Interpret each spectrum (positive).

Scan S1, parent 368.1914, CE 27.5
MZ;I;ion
53.039;50;C4H5+
55.019;75;C3H3O+
57.034;86;C3H5O+
61.029;74;C2H5O2+
69.034;416;C4H5O+
69.071;57;C5H9+
71.050;93;C4H7O+
73.029;81;C3H5O2+
81.034;249;C5H5O+
85.029;1000;C4H5O2+
87.008;563;C3H3O3+
97.029;295;C5H5O2+
99.044;122;C5H7O2+
99.081;43;C6H11O+
105.019;520;C3H5O4+
109.029;259;C6H5O2+
109.101;77;C8H13+
122.060;52;
127.039;523;C6H7O3+
138.091;91;
145.049;174;C6H9O4+
145.122;88;C8H17O2+
153.127;53;C10H17O+
159.029;67;C6H7O5+
164.070;61;C9H10NO2+
171.138;84;C10H19O2+
189.148;52;C10H21O3+
231.049;124;
249.060;57;
Interpretation: Likely formula C15H26O9 ([M+NH4]+, ion C15H30NO9+). Likely class: Fatty Acyls.
Ranked candidates for C15H26O9 [M+NH4]+: CCCCCCOC1OC(COC(=O)CC(=O)O)C(O)C(O)C1O (in silico) 0.18; something else 0.82

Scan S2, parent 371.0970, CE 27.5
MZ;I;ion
89.039;56;C7H5+
109.101;69;C8H13+
117.034;74;C8H5O+
135.044;271;C8H7O2+
145.028;155;C9H5O2+
147.044;105;C9H7O2+
153.055;1000;C8H9O3+
163.039;970;C9H7O3+
195.065;120;C10H11O4+
203.034;358;C11H7O4+
205.050;48;C11H9O4+
215.033;61;
231.029;49;
279.049;62;
339.071;78;C15H15O9+ (CH4O lost)
Interpretation: Composition C16H19O10+; not identified further.

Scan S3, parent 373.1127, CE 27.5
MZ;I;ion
85.029;128;C4H5O2+
89.039;134;C7H5+
107.049;50;C7H7O+
117.034;211;C8H5O+
123.044;40;C7H7O2+
124.039;396;
125.043;181;
135.044;297;C8H7O2+
139.039;76;C7H7O3+
145.028;352;C9H5O2+
149.060;45;C9H9O2+
151.039;86;C8H7O3+
153.018;44;C7H5O4+
163.039;1000;C9H7O3+
164.042;130;
165.018;76;C8H5O4+
177.018;107;C9H5O4+
177.054;185;C10H9O3+
183.028;63;C8H7O5+
191.033;94;C10H7O4+
193.049;93;C10H9O4+
195.029;270;C9H7O5+
205.049;174;C11H9O4+
211.094;45;
217.049;78;
219.029;197;
223.060;70;C11H11O5+
231.029;81;
235.060;168;C12H11O5+
249.039;41;
253.070;56;C12H13O6+
261.038;54;
277.070;61;C14H13O6+ (C2H8O4 lost)
289.070;52;C15H13O6+ (CH8O4 lost)
337.091;42;C16H17O8+ (2 H2O lost)
373.109;41;C16H21O10+ (precursor)
Interpretation: Likely formula C16H20O10 ([M+H]+, ion C16H21O10+).
Ranked candidates for C16H20O10 [M+H]+: O=C(C=Cc1ccc(O)c(O)c1)C(O)C(O)C(O)C(O)C(O)C(=O)CO 0.14; O=C(C=Cc1ccc(O)c(O)c1)OCC(O)C1OC(O)(CO)C(O)C1O 0.04; something else 0.82

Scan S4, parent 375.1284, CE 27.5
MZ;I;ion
61.029;86;C2H5O2+
65.039;60;C5H5+
79.055;119;C6H7+
85.029;107;C4H5O2+
91.055;80;C7H7+
107.049;237;C7H7O+
110.036;125;C6H6O2+•
111.044;122;C6H7O2+
121.065;101;C8H9O+
122.036;144;C7H6O2+•
125.060;500;C7H9O2+
133.028;99;C8H5O2+
135.044;195;C8H7O2+
137.060;1000;C8H9O2+
147.044;68;C9H7O2+
149.060;213;C9H9O2+
150.031;92;
151.039;736;C8H7O3+
153.055;89;C8H9O3+
161.059;319;C10H9O2+
163.039;115;C9H7O3+
165.055;269;C9H9O3+
167.071;109;C9H11O3+
172.052;47;
175.075;106;C11H11O2+
177.054;206;C10H9O3+
195.065;141;C10H11O4+
203.070;185;C12H11O3+
213.076;461;C10H13O5+
221.081;84;C12H13O4+
Interpretation: Likely formula C16H22O10 ([M+H]+, ion C16H23O10+).

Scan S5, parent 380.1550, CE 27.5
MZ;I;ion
53.039;113;C4H5+
55.019;147;C3H3O+
57.034;87;C3H5O+
61.029;95;C2H5O2+
69.034;415;C4H5O+
71.050;75;C4H7O+
73.029;137;C3H5O2+
81.034;467;C5H5O+
81.070;44;C6H9+
85.029;1000;C4H5O2+
87.008;473;C3H3O3+
91.039;43;C3H7O3+
95.086;84;C7H11+
97.029;576;C5H5O2+
99.044;211;C5H7O2+
105.019;382;C3H5O4+
108.045;123;
109.029;386;C6H5O2+
109.102;109;C8H13+
117.018;88;C4H5O4+
126.055;69;
127.039;568;C6H7O3+
129.018;43;C5H5O4+
137.096;100;C9H13O+
145.049;269;C6H9O4+
159.028;217;C6H7O5+
165.091;90;C10H13O2+
201.112;84;C10H17O4+
231.050;114;C9H11O7+
248.076;52;C9H14NO7+
Interpretation: Likely formula C15H22O10 ([M+NH4]+, ion C15H26NO10+).

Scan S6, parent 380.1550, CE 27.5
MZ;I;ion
81.070;75;C6H9+
85.029;45;C4H5O2+
109.065;81;C7H9O+
121.101;102;C9H13+
137.060;1000;C8H9O2+
183.065;233;C9H11O4+
Interpretation: Likely formula C15H22O10 ([M+NH4]+, ion C15H26NO10+).
Ranked candidates for C15H22O10 [M+NH4]+: Antirrhinoside, CC12OC1C(O)C1(O)C=COC(OC3OC(CO)C(O)C(O)C3O)C12 0.07; catalpol, OCC1OC(OC2OC=CC3C(O)C4OC4(CO)C23)C(O)C(O)C1O 0.05; something else 0.88

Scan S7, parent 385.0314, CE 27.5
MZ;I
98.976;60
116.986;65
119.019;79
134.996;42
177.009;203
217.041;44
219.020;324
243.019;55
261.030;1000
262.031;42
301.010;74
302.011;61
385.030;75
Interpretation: Not annotated.

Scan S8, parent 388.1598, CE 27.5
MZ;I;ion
69.034;59;C4H5O+
81.034;46;C5H5O+
85.029;128;C4H5O2+
87.008;63;C3H3O3+
97.029;51;C5H5O2+
105.070;1000;C8H9+
119.086;55;C9H11+
127.039;59;C6H7O3+
Interpretation: Likely formula C17H22O9 ([M+NH4]+, ion C17H26NO9+).
Ranked candidates for C17H22O9 [M+NH4]+: CC(OC1OC(COC(=O)CC(=O)O)C(O)C(O)C1O)c1ccccc1 (in silico) 0.19; O=C(O)CC(=O)OCC1OC(OCCc2ccccc2)C(O)C(O)C1O (in silico) 0.03; something else 0.78

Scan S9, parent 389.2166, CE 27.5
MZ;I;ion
55.055;140;C4H7+
67.055;227;C5H7+
69.034;274;C4H5O+
69.071;181;C5H9+
71.050;162;C4H7O+
79.055;136;C6H7+
81.070;390;C6H9+
85.029;253;C4H5O2+
91.055;146;C7H7+
93.070;579;C7H9+
95.086;504;C7H11+
97.065;167;C6H9O+
105.070;432;C8H9+
107.086;1000;C8H11+
109.065;350;C7H9O+
109.101;536;C8H13+
119.086;298;C9H11+
121.065;137;C8H9O+
121.101;646;C9H13+
123.080;299;C8H11O+
131.085;362;C10H11+
133.101;679;C10H13+
135.080;225;C9H11O+
135.116;133;C10H15+
137.096;300;C9H13O+
145.101;149;C11H13+
147.117;210;C11H15+
149.096;334;C10H13O+
149.132;524;C11H17+
151.112;417;C10H15O+
163.148;259;C12H19+
173.132;527;C13H17+
191.143;946;C13H19O+
192.101;157;
209.153;592;C13H21O2+
227.164;336;C13H23O3+
Interpretation: Likely formula C19H32O8 ([M+H]+, ion C19H33O8+). Likely class: Fatty Acyls.

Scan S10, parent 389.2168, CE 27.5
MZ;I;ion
67.055;101;C5H7+
69.034;97;C4H5O+
69.071;67;C5H9+
71.050;137;C4H7O+
81.070;103;C6H9+
85.029;298;C4H5O2+
85.065;74;C5H9O+
91.054;71;C7H7+
93.070;178;C7H9+
95.049;1000;C6H7O+
95.086;93;C7H11+
97.029;95;C5H5O2+
97.065;93;C6H9O+
99.044;222;C5H7O2+
99.081;136;C6H11O+
105.070;115;C8H9+
107.086;260;C8H11+
109.065;94;C7H9O+
109.101;444;C8H13+
115.076;59;C6H11O2+
119.086;80;C9H11+
121.101;131;C9H13+
123.117;179;C9H15+
127.039;54;C6H7O3+
131.085;146;C10H11+
133.101;749;C10H13+
139.112;62;C9H15O+
149.096;78;C10H13O+
149.133;85;C11H17+
151.112;128;C10H15O+
153.091;262;C9H13O2+
169.123;62;C10H17O2+
173.132;236;C13H17+
191.143;293;C13H19O+
209.153;591;C13H21O2+
227.163;90;
Interpretation: Likely formula C19H32O8 ([M+H]+, ion C19H33O8+).

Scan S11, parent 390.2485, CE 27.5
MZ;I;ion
55.055;73;C4H7+
69.071;94;C5H9+
71.050;43;C4H7O+
81.070;97;C6H9+
91.055;125;C7H7+
93.070;70;C7H9+
95.086;88;C7H11+
105.070;207;C8H9+
107.086;141;C8H11+
119.086;1000;C9H11+
133.101;228;C10H13+
147.117;53;C11H15+
149.023;42;C8H5O3+
175.148;401;C13H19+
Interpretation: Likely formula C19H32O7 ([M+NH4]+, ion C19H36NO7+).

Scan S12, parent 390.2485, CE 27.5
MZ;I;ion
55.055;73;C4H7+
69.071;94;C5H9+
71.050;43;C4H7O+
81.070;97;C6H9+
91.055;125;C7H7+
93.070;70;C7H9+
95.086;88;C7H11+
105.070;207;C8H9+
107.086;141;C8H11+
119.086;1000;C9H11+
133.101;228;C10H13+
147.117;53;C11H15+
149.023;42;C8H5O3+
175.148;401;C13H19+
Interpretation: Likely formula C19H32O7 ([M+NH4]+, ion C19H36NO7+).

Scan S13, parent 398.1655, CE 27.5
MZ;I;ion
53.039;76;C4H5+
55.019;96;C3H3O+
57.034;53;C3H5O+
61.029;89;C2H5O2+
69.034;421;C4H5O+
71.050;66;C4H7O+
73.029;91;C3H5O2+
81.034;320;C5H5O+
85.029;1000;C4H5O2+
87.008;473;C3H3O3+
97.029;440;C5H5O2+
99.044;177;C5H7O2+
105.019;360;C3H5O4+
109.029;293;C6H5O2+
117.018;42;C4H5O4+
127.039;582;C6H7O3+
129.018;43;C5H5O4+
145.049;240;C6H9O4+
159.029;217;C6H7O5+
231.050;152;
249.060;40;C9H13O8+
Interpretation: Likely formula C15H24O11 ([M+NH4]+, ion C15H28NO11+).

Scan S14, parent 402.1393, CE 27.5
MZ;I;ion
53.039;103;C4H5+
55.019;167;C3H3O+
57.034;90;C3H5O+
61.029;89;C2H5O2+
68.998;45;C3HO2+
69.034;407;C4H5O+
71.050;84;C4H7O+
73.029;119;C3H5O2+
81.034;481;C5H5O+
85.029;1000;C4H5O2+
86.097;42;
87.008;489;C3H3O3+
91.039;55;C3H7O3+
97.029;476;C5H5O2+
99.044;217;C5H7O2+
105.019;389;C3H5O4+
108.045;150;
109.029;427;C6H5O2+
117.019;79;C4H5O4+
126.055;69;
127.039;620;C6H7O3+
129.018;58;C5H5O4+
145.049;287;C6H9O4+
159.029;236;C6H7O5+
159.080;41;C11H11O+
231.050;116;C9H11O7+
248.076;77;C9H14NO7+
Interpretation: Likely formula C17H20O10 ([M+NH4]+, ion C17H24NO10+). Likely class: Organooxygen compounds.

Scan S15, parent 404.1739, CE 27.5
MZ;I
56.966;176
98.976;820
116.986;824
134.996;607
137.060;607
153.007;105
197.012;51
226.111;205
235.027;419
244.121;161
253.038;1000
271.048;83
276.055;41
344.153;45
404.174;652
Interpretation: No confident match or formula.

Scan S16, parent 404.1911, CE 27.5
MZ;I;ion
55.019;49;C3H3O+
61.029;51;C2H5O2+
69.034;156;C4H5O+
71.050;169;C4H7O+
79.055;114;C6H7+
81.034;59;C5H5O+
81.070;412;C6H9+
85.029;303;C4H5O2+
91.055;209;C7H7+
93.070;352;C7H9+
95.049;58;C6H7O+
95.086;80;C7H11+
97.029;231;C5H5O2+
99.044;346;C5H7O2+
105.070;603;C8H9+
107.086;188;C8H11+
109.065;93;C7H9O+
111.081;133;C7H11O+
119.086;96;C9H11+
121.065;68;C8H9O+
123.080;49;C8H11O+
128.062;56;
133.065;107;C9H9O+
133.101;957;C10H13+
137.060;123;C8H9O2+
143.085;160;C11H11+
145.101;55;C11H13+
146.072;61;
151.111;76;C10H15O+
161.096;1000;C11H13O+
163.111;112;C11H15O+
179.106;254;C11H15O2+
189.091;267;C12H13O2+
207.101;160;C12H15O3+
207.137;64;
225.112;828;C12H17O4+
Interpretation: Likely formula C18H26O9 ([M+NH4]+, ion C18H30NO9+).

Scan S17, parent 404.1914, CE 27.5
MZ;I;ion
55.019;47;C3H3O+
67.055;91;C5H7+
69.034;116;C4H5O+
71.050;90;C4H7O+
79.055;87;C6H7+
85.029;117;C4H5O2+
91.055;256;C7H7+
93.070;354;C7H9+
95.050;76;C6H7O+
97.029;49;C5H5O2+
99.044;90;C5H7O2+
105.034;115;C7H5O+
105.070;1000;C8H9+
107.049;401;C7H7O+
107.086;209;C8H11+
117.070;111;C9H9+
119.049;55;C8H7O+
119.086;127;C9H11+
123.080;108;C8H11O+
128.062;57;
133.065;76;C9H9O+
133.101;933;C10H13+
135.117;57;C10H15+
137.059;70;C8H9O2+
143.086;131;C11H11+
145.065;77;C10H9O+
145.101;116;C11H13+
151.075;72;C9H11O2+
161.096;712;C11H13O+
163.112;942;C11H15O+
171.080;75;C12H11O+
179.106;489;C11H15O2+
189.091;381;C12H13O2+
207.101;200;C12H15O3+
225.112;168;C12H17O4+
228.102;102;
Interpretation: Likely formula C18H26O9 ([M+NH4]+, ion C18H30NO9+).

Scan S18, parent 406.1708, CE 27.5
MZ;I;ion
61.029;51;C2H5O2+
69.034;110;C4H5O+
70.066;426;
81.034;126;C5H5O+
85.029;435;C4H5O2+
97.029;201;C5H5O2+
103.054;46;C8H7+
107.049;51;C7H7O+
112.076;499;
116.070;119;
117.070;183;C9H9+
123.044;1000;C7H7O2+
125.024;56;C6H5O3+
127.039;53;C6H7O3+
131.049;252;C9H7O+
137.024;179;C7H5O3+
137.059;42;C8H9O2+
140.070;48;
141.055;155;C7H9O3+
145.065;542;C10H9O+
147.044;91;C9H7O2+
147.080;200;C10H11O+
149.060;798;C9H9O2+
153.018;45;C7H5O4+
158.081;401;C7H12NO3+
163.075;820;C10H11O2+
165.054;137;C9H9O3+
191.070;945;C11H11O3+
209.044;45;C10H9O5+
209.081;819;C11H13O4+
227.055;42;C10H11O6+
227.091;306;C11H15O5+
244.059;194;C10H12O7+•
Interpretation: Composition C17H28NO10+; not identified further.

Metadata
Organism listed for the study: Alsophila spinulosa
MS platform: Q Exactive
Project: Reference metabolome of Alsophila spinulosa, several tissues, redundant spectra removed
